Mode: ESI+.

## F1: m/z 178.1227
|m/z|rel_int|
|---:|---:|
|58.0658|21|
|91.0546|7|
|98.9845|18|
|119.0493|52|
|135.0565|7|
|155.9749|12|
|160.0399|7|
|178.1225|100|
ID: Ion formula C11H16NO+; adduct and structure open. Retention 1.1 min.
Ranked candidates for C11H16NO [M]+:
- (2-formylphenyl)methyl-trimethylazanium, C[N+](C)(C)Cc1ccccc1C=O 0.22
- trimethyl(phenacyl)azanium, C[N+](C)(C)CC(=O)c1ccccc1 0.14
- (3-formylphenyl)methyl-trimethylazanium, C[N+](C)(C)Cc1cccc(C=O)c1 0.11
- (4-formylphenyl)methyl-trimethylazanium, C[N+](C)(C)Cc1ccc(C=O)cc1 0.05
- none of these 0.48
Annotated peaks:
- 58.0658: C3H8N+
- 91.0546: C7H7+ (loss of C4H9NO)
- 119.0493: C8H7O+ (loss of C3H9N)
- 178.1225: precursor

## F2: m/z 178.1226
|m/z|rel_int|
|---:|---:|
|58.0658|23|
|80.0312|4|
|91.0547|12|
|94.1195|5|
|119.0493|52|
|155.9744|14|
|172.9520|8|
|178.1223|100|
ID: Ion formula C11H16NO+; adduct and structure open. Retention 2.5 min.
Ranked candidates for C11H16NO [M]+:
- (3-formylphenyl)methyl-trimethylazanium, C[N+](C)(C)Cc1cccc(C=O)c1 0.34
- (2-formylphenyl)methyl-trimethylazanium, C[N+](C)(C)Cc1ccccc1C=O 0.27
- trimethyl(phenacyl)azanium, C[N+](C)(C)CC(=O)c1ccccc1 0.16
- (4-formylphenyl)methyl-trimethylazanium, C[N+](C)(C)Cc1ccc(C=O)cc1 0.04
- none of these 0.19
Annotated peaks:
- 58.0658: C3H8N+
- 91.0547: C7H7+ (loss of C4H9NO)
- 119.0493: C8H7O+ (loss of C3H9N)
- 178.1223: precursor

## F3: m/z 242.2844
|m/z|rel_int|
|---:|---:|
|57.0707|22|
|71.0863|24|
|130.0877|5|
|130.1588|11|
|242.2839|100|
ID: Ion formula C16H36N+; adduct and structure open. Likely class: Organonitrogen compounds. Retention 5.3 min.
Annotated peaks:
- 57.0707: C4H9+
- 71.0863: C5H11+
- 130.1588: C8H20N+
- 242.2839: precursor

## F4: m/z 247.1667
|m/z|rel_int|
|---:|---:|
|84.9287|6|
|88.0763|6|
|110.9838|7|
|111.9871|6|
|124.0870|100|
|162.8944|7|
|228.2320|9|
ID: Ion formula C12H19N6+; adduct and structure open. Retention 5.7 min.
Annotated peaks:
- 124.0870: C6H10N3+

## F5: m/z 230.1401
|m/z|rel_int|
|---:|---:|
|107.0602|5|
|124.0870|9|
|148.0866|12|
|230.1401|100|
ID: Ion formula C12H16N5+; adduct and structure open. Retention 7.0 min.
Annotated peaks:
- 107.0602: C6H7N2+
- 124.0870: C6H10N3+
- 148.0866: C8H10N3+ (loss of C4H6N2)
- 230.1401: precursor

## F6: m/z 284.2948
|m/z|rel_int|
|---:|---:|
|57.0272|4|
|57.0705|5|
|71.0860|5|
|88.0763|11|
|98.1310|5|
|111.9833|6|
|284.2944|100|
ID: Ion C18H38NO+, likely [M+H]+ of C18H37NO; structure open. Retention 8.3 min.
Ranked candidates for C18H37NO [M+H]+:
- 4-tetradecylmorpholine, CCCCCCCCCCCCCCN1CCOCC1 0.30
- none of these 0.70
Annotated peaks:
- 57.0705: C4H9+
- 71.0860: C5H11+
- 88.0763: C4H10NO+
- 284.2944: precursor

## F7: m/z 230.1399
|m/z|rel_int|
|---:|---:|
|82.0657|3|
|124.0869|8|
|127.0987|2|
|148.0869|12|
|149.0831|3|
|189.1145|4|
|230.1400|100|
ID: Ion formula C12H16N5+; adduct and structure open. Likely class: Diazines. Retention 8.5 min.
Annotated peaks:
- 82.0657: C5H8N+
- 124.0869: C6H10N3+
- 127.0987: C5H11N4+
- 148.0869: C8H10N3+ (loss of C4H6N2)
- 149.0831: C7H9N4+ (loss of C5H7N)
- 189.1145: C10H13N4+ (loss of C2H3N)
- 230.1400: precursor

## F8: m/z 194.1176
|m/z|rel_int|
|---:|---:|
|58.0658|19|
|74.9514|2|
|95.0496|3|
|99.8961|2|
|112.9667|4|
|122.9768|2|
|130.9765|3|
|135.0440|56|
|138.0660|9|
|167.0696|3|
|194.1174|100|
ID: Ion C11H16NO2+, likely [M+H]+ of C11H15NO2; structure open. Retention 8.6 min.
Ranked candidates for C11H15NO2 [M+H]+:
- 1,3-Benzodioxolylbutanamine, CCC(N)Cc1ccc2c(c1)OCO2 0.10
- CNC(C)Cc1cccc(C(=O)O)c1 (in silico) 0.05
- none of these 0.85
Annotated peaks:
- 58.0658: C3H8N+
- 95.0496: C6H7O+ (loss of C5H9NO)
- 135.0440: C8H7O2+ (loss of C3H9N)
- 194.1174: precursor

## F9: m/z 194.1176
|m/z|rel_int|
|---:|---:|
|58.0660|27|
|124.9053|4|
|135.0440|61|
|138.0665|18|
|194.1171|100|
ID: Ion C11H16NO2+, likely [M+H]+ of C11H15NO2; structure open. Retention 9.1 min.
Ranked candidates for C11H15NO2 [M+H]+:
- 1,3-Benzodioxolylbutanamine, CCC(N)Cc1ccc2c(c1)OCO2 0.28
- 3-[[ethyl(methyl)amino]methyl]benzoic acid, CCN(C)Cc1cccc(C(=O)O)c1 0.03
- none of these 0.69
Annotated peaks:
- 58.0660: C3H8N+
- 135.0440: C8H7O2+ (loss of C3H9N)
- 194.1171: precursor

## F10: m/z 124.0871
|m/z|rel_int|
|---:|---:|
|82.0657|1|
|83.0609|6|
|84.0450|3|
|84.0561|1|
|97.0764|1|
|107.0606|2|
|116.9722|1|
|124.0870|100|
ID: Ion formula C6H10N3+; adduct and structure open. Likely class: Diazines. Retention 9.3 min.
Annotated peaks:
- 82.0657: C5H8N+ (loss of CH2N2)
- 83.0609: C4H7N2+ (loss of C2H3N)
- 84.0561: C3H6N3+ (loss of C3H4)
- 97.0764: C5H9N2+ (loss of HCN)
- 107.0606: C6H7N2+ (loss of NH3)
- 124.0870: precursor

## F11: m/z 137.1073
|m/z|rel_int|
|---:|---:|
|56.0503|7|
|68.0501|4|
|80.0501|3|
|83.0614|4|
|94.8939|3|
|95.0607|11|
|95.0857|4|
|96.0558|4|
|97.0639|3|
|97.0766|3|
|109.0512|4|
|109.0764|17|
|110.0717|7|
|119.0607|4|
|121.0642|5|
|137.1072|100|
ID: Ion formula C8H13N2+; adduct and structure open. Retention 9.4 min.
Annotated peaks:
- 56.0503: C3H6N+ (loss of C5H7N)
- 68.0501: C4H6N+ (loss of C4H7N)
- 80.0501: C5H6N+ (loss of C3H7N)
- 83.0614: C4H7N2+ (loss of C4H6)
- 95.0607: C5H7N2+ (loss of C3H6)
- 95.0857: C7H11+ (loss of CH2N2)
- 97.0766: C5H9N2+ (loss of C3H4)
- 109.0764: C6H9N2+ (loss of C2H4)
- 137.1072: precursor

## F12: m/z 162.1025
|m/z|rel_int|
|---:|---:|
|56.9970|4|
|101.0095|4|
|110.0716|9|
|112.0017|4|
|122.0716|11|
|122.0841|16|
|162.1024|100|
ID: Ion formula C9H12N3+; adduct and structure open. Retention 11.7 min.
Annotated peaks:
- 110.0716: C5H8N3+ (loss of C4H4)
- 122.0716: C6H8N3+ (loss of C3H4)
- 122.0841: C7H10N2+•
- 162.1024: precursor

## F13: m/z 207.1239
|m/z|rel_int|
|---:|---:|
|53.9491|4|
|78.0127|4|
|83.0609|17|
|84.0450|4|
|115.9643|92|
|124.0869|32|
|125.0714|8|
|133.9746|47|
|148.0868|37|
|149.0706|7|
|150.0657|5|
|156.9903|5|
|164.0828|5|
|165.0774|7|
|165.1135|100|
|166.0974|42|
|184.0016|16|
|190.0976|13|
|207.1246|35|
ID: Ion formula C10H15N4O+; adduct and structure open. Retention 11.8 min.
Annotated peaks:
- 83.0609: C4H7N2+
- 84.0450: C4H6NO+
- 124.0869: C6H10N3+ (loss of C4H5NO)
- 125.0714: C6H9N2O+ (loss of C4H6N2)
- 148.0868: C8H10N3+ (loss of C2H5NO)
- 149.0706: C8H9N2O+ (loss of C2H6N2)
- 150.0657: C7H8N3O+ (loss of C3H7N)
- 164.0828: C8H10N3O+ (loss of C2H5N)
- 165.0774: C7H9N4O+ (loss of C3H6)
- 165.1135: C8H13N4+ (loss of C2H2O)
- 166.0974: C8H12N3O+ (loss of C2H3N)
- 190.0976: C10H12N3O+ (loss of NH3)
- 207.1246: precursor

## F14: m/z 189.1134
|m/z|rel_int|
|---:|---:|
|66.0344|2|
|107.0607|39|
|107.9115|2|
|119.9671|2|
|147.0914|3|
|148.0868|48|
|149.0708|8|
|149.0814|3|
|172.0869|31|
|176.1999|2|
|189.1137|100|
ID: Ion formula C10H13N4+; adduct and structure open. Retention 11.8 min.
Annotated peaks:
- 66.0344: C4H4N+
- 107.0607: C6H7N2+ (loss of C4H6N2)
- 147.0914: C9H11N2+ (loss of CH2N2)
- 148.0868: C8H10N3+ (loss of C2H3N)
- 172.0869: C10H10N3+ (loss of NH3)
- 189.1137: precursor

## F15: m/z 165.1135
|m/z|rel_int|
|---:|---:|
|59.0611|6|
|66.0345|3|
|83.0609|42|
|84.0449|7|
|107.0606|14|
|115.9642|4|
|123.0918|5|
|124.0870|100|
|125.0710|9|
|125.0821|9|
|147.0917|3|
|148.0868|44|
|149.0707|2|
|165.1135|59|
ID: Ion formula C8H13N4+; adduct and structure open. Retention 11.8 min.
Annotated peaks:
- 59.0611: C2H7N2+
- 83.0609: C4H7N2+ (loss of C4H6N2)
- 107.0606: C6H7N2+ (loss of C2H6N2)
- 123.0918: C7H11N2+ (loss of CH2N2)
- 124.0870: C6H10N3+ (loss of C2H3N)
- 125.0821: C5H9N4+ (loss of C3H4)
- 148.0868: C8H10N3+ (loss of NH3)
- 165.1135: precursor

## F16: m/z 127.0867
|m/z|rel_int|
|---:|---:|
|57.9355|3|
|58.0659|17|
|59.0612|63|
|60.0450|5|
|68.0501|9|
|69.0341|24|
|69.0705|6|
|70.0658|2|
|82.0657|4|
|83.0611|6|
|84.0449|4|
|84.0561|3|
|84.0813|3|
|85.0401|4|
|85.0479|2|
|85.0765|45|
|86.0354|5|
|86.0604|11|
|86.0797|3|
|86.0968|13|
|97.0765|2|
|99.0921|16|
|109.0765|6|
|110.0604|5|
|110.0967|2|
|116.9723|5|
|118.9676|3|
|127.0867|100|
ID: Ion formula C6H11N2O+; adduct and structure open. Retention 11.8 min.
Annotated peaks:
- 58.0659: C3H8N+ (loss of C3H3NO)
- 59.0612: C2H7N2+ (loss of C4H4O)
- 60.0450: C2H6NO+ (loss of C4H5N)
- 68.0501: C4H6N+ (loss of C2H5NO)
- 69.0341: C4H5O+ (loss of C2H6N2)
- 69.0705: C5H9+ (loss of CH2N2O)
- 82.0657: C5H8N+ (loss of CH3NO)
- 83.0611: C4H7N2+ (loss of C2H4O)
- 84.0449: C4H6NO+ (loss of C2H5N)
- 84.0813: C5H10N+ (loss of HNCO)
- 85.0401: C3H5N2O+ (loss of C3H6)
- 85.0765: C4H9N2+ (loss of C2H2O)
- 86.0604: C4H8NO+ (loss of C2H3N)
- 99.0921: C5H11N2+ (loss of CO)
- 109.0765: C6H9N2+ (loss of H2O)
- 110.0604: C6H8NO+ (loss of NH3)
- 127.0867: precursor

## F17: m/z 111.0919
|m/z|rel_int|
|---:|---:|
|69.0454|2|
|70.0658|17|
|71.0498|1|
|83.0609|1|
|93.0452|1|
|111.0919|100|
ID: Ion formula C6H11N2+; adduct and structure open. Retention 11.8 min.
Annotated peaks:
- 69.0454: C3H5N2+ (loss of C3H6)
- 70.0658: C4H8N+ (loss of C2H3N)
- 83.0609: C4H7N2+ (loss of C2H4)
- 111.0919: precursor

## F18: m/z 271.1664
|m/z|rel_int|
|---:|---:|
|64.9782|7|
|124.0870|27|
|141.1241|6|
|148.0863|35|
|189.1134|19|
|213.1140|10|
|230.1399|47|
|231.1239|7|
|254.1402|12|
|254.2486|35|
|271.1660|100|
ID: Ion formula C14H19N6+; adduct and structure open. This ion alone may not settle the call. Retention 11.8 min.
Annotated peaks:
- 124.0870: C6H10N3+
- 148.0863: C8H10N3+
- 189.1134: C10H13N4+ (loss of C4H6N2)
- 213.1140: C12H13N4+ (loss of C2H6N2)
- 230.1399: C12H16N5+ (loss of C2H3N)
- 254.1402: C14H16N5+ (loss of NH3)
- 271.1660: precursor

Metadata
MS platform: Q Exactive
Method: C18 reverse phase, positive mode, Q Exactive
Run type: blank
Dataset: ONR Primary - Stool and Plasma
Tags: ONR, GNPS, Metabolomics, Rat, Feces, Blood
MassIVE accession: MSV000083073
